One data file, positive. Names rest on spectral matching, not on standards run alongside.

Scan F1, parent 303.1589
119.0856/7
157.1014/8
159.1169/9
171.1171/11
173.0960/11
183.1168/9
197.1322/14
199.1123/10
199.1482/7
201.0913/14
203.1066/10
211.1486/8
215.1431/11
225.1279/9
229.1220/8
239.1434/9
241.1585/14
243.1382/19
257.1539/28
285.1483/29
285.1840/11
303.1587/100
Composition C18H23O4+; not identified further. tR 474 s.
Annotated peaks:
- 303.1587: C18H23O4+ (precursor)
- 285.1483: C18H21O3+
- 257.1539: C17H21O2+
- 243.1382: C16H19O2+
- 241.1585: C17H21O+
- 239.1434: C17H19O+
- 229.1220: C15H17O2+
- 225.1279: C16H17O+
- 215.1431: C15H19O+
- 211.1486: C16H19+
- 203.1066: C13H15O2+
- 201.0913: C13H13O2+
- 199.1482: C15H19+
- 199.1123: C14H15O+
- 197.1322: C15H17+
- 183.1168: C14H15+
- 173.0960: C12H13O+
- 171.1171: C13H15+
- 159.1169: C12H15+
- 157.1014: C12H13+
- 119.0856: C9H11+

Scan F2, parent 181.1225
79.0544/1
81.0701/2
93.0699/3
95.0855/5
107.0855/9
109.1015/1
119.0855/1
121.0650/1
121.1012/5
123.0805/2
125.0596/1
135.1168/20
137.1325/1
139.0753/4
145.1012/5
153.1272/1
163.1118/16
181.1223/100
Level 2: Dihydroactinidiolide | C11H16O2 | [M+H]+ | O=C1C=C2C(C)(C)CCCC2(C)O1. tR 472 s.
Annotated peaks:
- 181.1223: C11H17O2+ (precursor)
- 163.1118: C11H15O+
- 153.1272: C10H17O+
- 145.1012: C11H13+
- 139.0753: C8H11O2+
- 137.1325: C10H17+
- 135.1168: C10H15+
- 125.0596: C7H9O2+
- 123.0805: C8H11O+
- 121.1012: C9H13+
- 119.0855: C9H11+
- 109.1015: C8H13+
- 107.0855: C8H11+
- 95.0855: C7H11+
- 93.0699: C7H9+
- 81.0701: C6H9+

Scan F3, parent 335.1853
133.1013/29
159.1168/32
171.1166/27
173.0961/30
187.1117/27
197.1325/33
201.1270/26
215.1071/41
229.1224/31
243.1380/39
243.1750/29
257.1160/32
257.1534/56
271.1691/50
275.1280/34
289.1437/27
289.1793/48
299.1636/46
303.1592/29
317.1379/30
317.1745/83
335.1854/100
Composition C19H27O5+; not identified further. tR 466 s.
Annotated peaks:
- 335.1854: C19H27O5+ (precursor)
- 317.1745: C19H25O4+
- 303.1592: C18H23O4+
- 299.1636: C19H23O3+
- 289.1793: C18H25O3+
- 289.1437: C17H21O4+
- 275.1280: C16H19O4+
- 271.1691: C18H23O2+
- 257.1534: C17H21O2+
- 243.1750: C17H23O+
- 243.1380: C16H19O2+
- 229.1224: C15H17O2+
- 215.1071: C14H15O2+
- 201.1270: C14H17O+
- 197.1325: C15H17+
- 187.1117: C13H15O+
- 173.0961: C12H13O+
- 171.1166: C13H15+
- 159.1168: C12H15+
- 133.1013: C10H13+

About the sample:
Source given for the study: environmental samples
Acquired on: Q Exactive
Material: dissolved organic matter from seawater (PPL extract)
Extract: solid phase extraction (PPL), methanol
Method: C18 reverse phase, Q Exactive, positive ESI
Data set: Lab ETNP 2017 and 2018
Keywords: DOM, marine metabolomes
